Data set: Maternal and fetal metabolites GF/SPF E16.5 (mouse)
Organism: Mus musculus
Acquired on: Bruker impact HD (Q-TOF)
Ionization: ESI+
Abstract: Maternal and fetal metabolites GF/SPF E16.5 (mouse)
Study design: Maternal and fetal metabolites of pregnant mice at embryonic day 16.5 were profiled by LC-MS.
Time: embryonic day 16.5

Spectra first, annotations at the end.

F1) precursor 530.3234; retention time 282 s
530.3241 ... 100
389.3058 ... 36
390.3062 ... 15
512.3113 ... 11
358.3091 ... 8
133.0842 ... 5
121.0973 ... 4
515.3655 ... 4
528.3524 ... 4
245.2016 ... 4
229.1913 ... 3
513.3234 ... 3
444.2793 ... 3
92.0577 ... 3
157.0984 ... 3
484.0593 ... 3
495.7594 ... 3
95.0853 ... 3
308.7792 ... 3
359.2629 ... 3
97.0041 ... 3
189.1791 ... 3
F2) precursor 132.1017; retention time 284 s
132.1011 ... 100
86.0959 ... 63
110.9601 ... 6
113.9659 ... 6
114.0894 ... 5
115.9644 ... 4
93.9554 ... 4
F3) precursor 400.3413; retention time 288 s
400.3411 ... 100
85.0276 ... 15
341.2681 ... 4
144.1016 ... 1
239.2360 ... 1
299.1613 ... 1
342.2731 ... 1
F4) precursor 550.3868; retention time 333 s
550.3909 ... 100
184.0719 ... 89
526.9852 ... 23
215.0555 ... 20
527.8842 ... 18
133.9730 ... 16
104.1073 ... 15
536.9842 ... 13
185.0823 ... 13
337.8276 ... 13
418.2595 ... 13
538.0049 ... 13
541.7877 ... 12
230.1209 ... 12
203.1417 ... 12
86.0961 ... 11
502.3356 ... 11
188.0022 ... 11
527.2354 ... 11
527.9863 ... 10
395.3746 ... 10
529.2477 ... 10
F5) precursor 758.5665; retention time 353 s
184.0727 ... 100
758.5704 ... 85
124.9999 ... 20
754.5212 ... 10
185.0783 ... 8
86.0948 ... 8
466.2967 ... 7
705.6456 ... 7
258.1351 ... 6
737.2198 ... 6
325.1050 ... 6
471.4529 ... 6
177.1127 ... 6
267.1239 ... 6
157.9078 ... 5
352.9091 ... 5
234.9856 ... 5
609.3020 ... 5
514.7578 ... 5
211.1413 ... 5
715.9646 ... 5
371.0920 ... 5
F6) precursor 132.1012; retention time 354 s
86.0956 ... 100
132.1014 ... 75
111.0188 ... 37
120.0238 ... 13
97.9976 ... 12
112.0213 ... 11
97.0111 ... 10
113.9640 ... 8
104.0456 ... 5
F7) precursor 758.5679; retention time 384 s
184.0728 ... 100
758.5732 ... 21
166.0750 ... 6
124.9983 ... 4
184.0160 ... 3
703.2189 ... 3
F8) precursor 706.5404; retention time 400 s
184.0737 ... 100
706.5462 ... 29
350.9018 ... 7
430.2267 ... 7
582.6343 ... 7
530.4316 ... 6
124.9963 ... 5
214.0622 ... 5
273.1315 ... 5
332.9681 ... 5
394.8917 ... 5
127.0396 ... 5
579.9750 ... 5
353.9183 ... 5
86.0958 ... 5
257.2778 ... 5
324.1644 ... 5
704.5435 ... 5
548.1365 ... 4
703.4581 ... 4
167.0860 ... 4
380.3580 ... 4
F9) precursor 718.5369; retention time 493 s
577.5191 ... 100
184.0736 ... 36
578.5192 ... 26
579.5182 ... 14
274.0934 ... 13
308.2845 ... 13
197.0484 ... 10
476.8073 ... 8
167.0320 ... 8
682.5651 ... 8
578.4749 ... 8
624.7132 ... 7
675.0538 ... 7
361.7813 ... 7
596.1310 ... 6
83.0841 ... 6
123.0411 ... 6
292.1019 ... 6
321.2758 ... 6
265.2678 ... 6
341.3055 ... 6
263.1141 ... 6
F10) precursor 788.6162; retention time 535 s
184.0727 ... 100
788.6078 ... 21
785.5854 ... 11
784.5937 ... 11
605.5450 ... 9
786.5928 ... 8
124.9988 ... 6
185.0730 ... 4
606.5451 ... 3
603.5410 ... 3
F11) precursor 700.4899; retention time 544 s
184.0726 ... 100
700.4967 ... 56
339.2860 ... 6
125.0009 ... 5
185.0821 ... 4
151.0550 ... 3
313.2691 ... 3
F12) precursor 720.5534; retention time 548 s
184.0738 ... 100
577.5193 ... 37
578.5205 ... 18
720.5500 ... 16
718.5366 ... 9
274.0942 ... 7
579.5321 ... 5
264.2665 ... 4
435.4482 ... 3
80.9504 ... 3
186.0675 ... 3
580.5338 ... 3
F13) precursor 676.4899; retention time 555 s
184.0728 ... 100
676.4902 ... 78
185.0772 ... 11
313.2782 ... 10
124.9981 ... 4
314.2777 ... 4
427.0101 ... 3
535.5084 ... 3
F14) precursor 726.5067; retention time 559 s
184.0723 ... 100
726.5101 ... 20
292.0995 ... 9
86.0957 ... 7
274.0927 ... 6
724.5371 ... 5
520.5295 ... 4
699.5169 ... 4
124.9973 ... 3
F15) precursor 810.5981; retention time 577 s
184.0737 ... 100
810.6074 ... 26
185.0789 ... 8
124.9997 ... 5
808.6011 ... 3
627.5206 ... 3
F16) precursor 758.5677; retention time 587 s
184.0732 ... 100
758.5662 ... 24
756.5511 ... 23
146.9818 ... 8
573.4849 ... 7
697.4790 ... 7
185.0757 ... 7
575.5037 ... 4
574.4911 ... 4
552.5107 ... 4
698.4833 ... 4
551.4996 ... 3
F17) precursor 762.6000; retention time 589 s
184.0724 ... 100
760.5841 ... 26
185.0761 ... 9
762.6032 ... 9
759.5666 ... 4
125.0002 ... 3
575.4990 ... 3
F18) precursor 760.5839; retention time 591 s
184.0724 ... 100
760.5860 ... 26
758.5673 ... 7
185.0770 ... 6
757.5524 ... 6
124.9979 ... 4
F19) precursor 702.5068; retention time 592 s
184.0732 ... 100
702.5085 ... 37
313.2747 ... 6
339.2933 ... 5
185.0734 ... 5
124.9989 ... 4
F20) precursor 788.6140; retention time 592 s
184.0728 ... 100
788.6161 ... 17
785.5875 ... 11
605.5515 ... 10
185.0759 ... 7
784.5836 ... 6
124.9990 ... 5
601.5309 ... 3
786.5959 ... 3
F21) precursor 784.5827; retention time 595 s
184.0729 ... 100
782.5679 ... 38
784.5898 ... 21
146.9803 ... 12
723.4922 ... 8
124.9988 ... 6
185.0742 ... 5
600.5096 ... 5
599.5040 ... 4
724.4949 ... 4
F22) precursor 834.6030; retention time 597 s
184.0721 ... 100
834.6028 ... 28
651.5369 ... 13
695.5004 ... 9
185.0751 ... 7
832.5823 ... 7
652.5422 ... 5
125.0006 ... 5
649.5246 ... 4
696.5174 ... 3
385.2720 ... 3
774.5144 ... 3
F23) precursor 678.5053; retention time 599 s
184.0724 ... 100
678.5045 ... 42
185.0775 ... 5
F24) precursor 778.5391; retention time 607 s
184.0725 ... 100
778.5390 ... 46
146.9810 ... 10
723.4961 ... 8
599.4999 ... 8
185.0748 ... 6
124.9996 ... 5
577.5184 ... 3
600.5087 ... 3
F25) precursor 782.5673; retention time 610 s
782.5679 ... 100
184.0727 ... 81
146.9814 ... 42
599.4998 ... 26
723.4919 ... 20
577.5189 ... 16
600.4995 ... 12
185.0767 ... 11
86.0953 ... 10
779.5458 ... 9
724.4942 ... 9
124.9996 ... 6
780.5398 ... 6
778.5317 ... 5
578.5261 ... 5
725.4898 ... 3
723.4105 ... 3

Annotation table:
F1 (530.3234): Fragments are those of a lysophosphatidylethanolamine. Mass fits LPE 22:4, C27H48NO7P, as [M+H]+.
Annotated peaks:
- m/z 95.0853 C7H11+
- m/z 97.0041 CH6O3P+
- m/z 358.3091 C24H40NO+ (C3H9O6P lost)
- m/z 512.3113 C27H47NO6P+ (H2O lost)
- m/z 530.3241 C27H49NO7P+ precursor
F2 (132.1017): C6H14NO2+; most likely C6H13NO2 as [M+H]+. No structure assigned. Likely class: Carboxylic acids and derivatives.
Candidates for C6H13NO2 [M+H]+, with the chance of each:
- Leucine, CC(C)CC(N)C(=O)O 0.30
- Isoleucine, CCC(C)C(N)C(=O)O 0.07
- none of these 0.63
Annotated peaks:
- m/z 86.0959 C5H12N+ (CH2O2 lost)
- m/z 132.1011 C6H14NO2+ precursor
F3 (400.3413): CAR 16:0, C23H45NO4, [M+H]+; acylcarnitine by its class-specific fragments.
Annotated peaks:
- m/z 85.0276 C4H5O2+
- m/z 144.1016 C7H14NO2+
- m/z 239.2360 C16H31O+ (C7H15NO3 lost)
- m/z 341.2681 C20H37O4+ (C3H9N lost)
- m/z 400.3411 C23H46NO4+ precursor
F4 (550.3868): Fragments are those of a lysophosphatidylcholine. Mass fits LPC 20:1, C28H56NO7P, as [M+H]+.
Annotated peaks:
- m/z 86.0961 C5H12N+
- m/z 104.1073 C5H14NO+
- m/z 184.0719 C5H15NO4P+
- m/z 185.0823 C12H11NO+•
- m/z 203.1417 C14H19O+
- m/z 418.2595 C25H39O3P+•
F5 (758.5665): Fragments are those of a phosphatidylcholine. Mass fits PC 34:2, C42H80NO8P, as [M+H]+.
Annotated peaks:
- m/z 124.9999 C2H6O4P+
- m/z 184.0727 C5H15NO4P+
- m/z 471.4529 C33H59O+
- m/z 758.5704 C42H81NO8P+ precursor
F6 (132.1012): C6H14NO2+; most likely C6H13NO2 as [M+H]+. No structure assigned. Likely class: Carboxylic acids and derivatives.
Candidates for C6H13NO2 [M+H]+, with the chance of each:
- Leucine, CC(C)CC(N)C(=O)O 0.31
- Isoleucine, CCC(C)C(N)C(=O)O 0.08
- none of these 0.61
Annotated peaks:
- m/z 86.0956 C5H12N+ (CH2O2 lost)
- m/z 132.1014 C6H14NO2+ precursor
F7 (758.5679): Lipid: PC 34:2 (C42H80NO8P, [M+H]+).
Annotated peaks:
- m/z 124.9983 C2H6O4P+
- m/z 184.0728 C5H15NO4P+
- m/z 758.5732 C42H81NO8P+ precursor
F8 (706.5404): Lipid: PC 30:0 (C38H76NO8P, [M+H]+).
Annotated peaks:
- m/z 86.0958 C5H12N+
- m/z 214.0622 C9H13NO3P+
- m/z 530.4316 C30H61NO4P+ (C8H16O4 lost)
F9 (718.5369): Composition C39H77NO8P+; not identified further. Likely class: Glycerophospholipids.
Annotated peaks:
- m/z 321.2758 C21H37O2+
- m/z 577.5191 C37H69O4+ (C2H8NO4P lost)
- m/z 578.4749 C35H64NO5+ (C4H13O3P lost)
F10 (788.6162): C44H87NO8P+; most likely C44H86NO8P as [M+H]+. No structure assigned.
Annotated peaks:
- m/z 124.9988 C2H6O4P+
- m/z 184.0727 C5H15NO4P+
- m/z 605.5450 C39H73O4+ (C5H14NO4P lost)
- m/z 788.6078 C44H87NO8P+ precursor
F11 (700.4899): PC 30:3, C38H70NO8P, [M+H]+; phosphatidylcholine by its class-specific fragments. Sum composition; the individual chains are not resolved.
Annotated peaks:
- m/z 184.0726 C5H15NO4P+
F12 (720.5534): The ion is best explained as C39H79NO8P+.
Annotated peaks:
- m/z 577.5193 C37H69O4+ (C2H10NO4P lost)
- m/z 579.5321 C37H71O4+ (C2H8NO4P lost)
- m/z 720.5500 C39H79NO8P+ precursor
F13 (676.4899): Level 3: PC 28:1 | C36H70NO8P | [M+H]+.
Annotated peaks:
- m/z 184.0728 C5H15NO4P+
- m/z 676.4902 C36H71NO8P+ precursor
F14 (726.5067): Level 3: PC 32:4 | C40H72NO8P | [M+H]+.
Annotated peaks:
- m/z 86.0957 C5H12N+
- m/z 184.0723 C5H15NO4P+
- m/z 726.5101 C40H73NO8P+ precursor
F15 (810.5981): PC 38:4, C46H84NO8P, [M+H]+; phosphatidylcholine by its class-specific fragments.
Annotated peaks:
- m/z 124.9997 C2H6O4P+
F16 (758.5677): C42H81NO8P+; most likely C42H80NO8P as [M+H]+. No structure assigned. Likely class: Glycerophospholipids.
Annotated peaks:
- m/z 184.0732 C5H15NO4P+
- m/z 573.4849 C37H65O4+ (C5H16NO4P lost)
- m/z 574.4911 C33H69NO4P+ (C9H12O4 lost)
- m/z 758.5662 C42H81NO8P+ precursor
F17 (762.6000): Lipid: PC 34:0 (C42H84NO8P, [M+H]+).
Annotated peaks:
- m/z 184.0724 C5H15NO4P+
- m/z 762.6032 C42H85NO8P+ precursor
F18 (760.5839): C42H83NO8P+; most likely C42H82NO8P as [M+H]+. No structure assigned. Likely class: Glycerophospholipids.
Annotated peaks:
- m/z 184.0724 C5H15NO4P+
- m/z 760.5860 C42H83NO8P+ precursor
F19 (702.5068): Level 3: PC 30:2 | C38H72NO8P | [M+H]+. Only the total of carbons and double bonds is known.
Annotated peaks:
- m/z 184.0732 C5H15NO4P+
- m/z 702.5085 C38H73NO8P+ precursor
F20 (788.6140): C44H87NO8P+; most likely C44H86NO8P as [M+H]+. No structure assigned. Likely class: Glycerophospholipids.
Annotated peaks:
- m/z 124.9990 C2H6O4P+
- m/z 184.0728 C5H15NO4P+
- m/z 788.6161 C44H87NO8P+ precursor
F21 (784.5827): C44H83NO8P+; most likely C44H82NO8P as [M+H]+. No structure assigned.
Annotated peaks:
- m/z 124.9988 C2H6O4P+
- m/z 184.0729 C5H15NO4P+
- m/z 784.5898 C44H83NO8P+ precursor
F22 (834.6030): [M+H]+ of PC 40:6, C48H84NO8P (rule-based lipid annotation).
Annotated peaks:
- m/z 184.0721 C5H15NO4P+
- m/z 695.5004 C40H72O7P+ (C8H13NO lost)
- m/z 834.6028 C48H85NO8P+ precursor
F23 (678.5053): [M+H]+ of PC 28:0, C36H72NO8P (rule-based lipid annotation). Sum composition; the individual chains are not resolved.
Annotated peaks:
- m/z 184.0724 C5H15NO4P+
- m/z 678.5045 C36H73NO8P+ precursor
F24 (778.5391): C44H77NO8P+; most likely C44H76NO8P as [M+H]+. No structure assigned. Likely class: Glycerophospholipids.
Annotated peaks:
- m/z 124.9996 C2H6O4P+
- m/z 184.0725 C5H15NO4P+
- m/z 599.4999 C39H67O4+ (C5H10NO4P lost)
- m/z 778.5390 C44H77NO8P+ precursor
F25 (782.5673): Composition C42H82NNaO8P+; not identified further. Likely class: Glycerophospholipids.
Annotated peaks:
- m/z 86.0953 C5H12N+
- m/z 146.9814 C2H5NaO4P+
- m/z 723.4919 C39H73NaO8P+ (C3H9N lost)
- m/z 782.5679 C42H82NNaO8P+ precursor
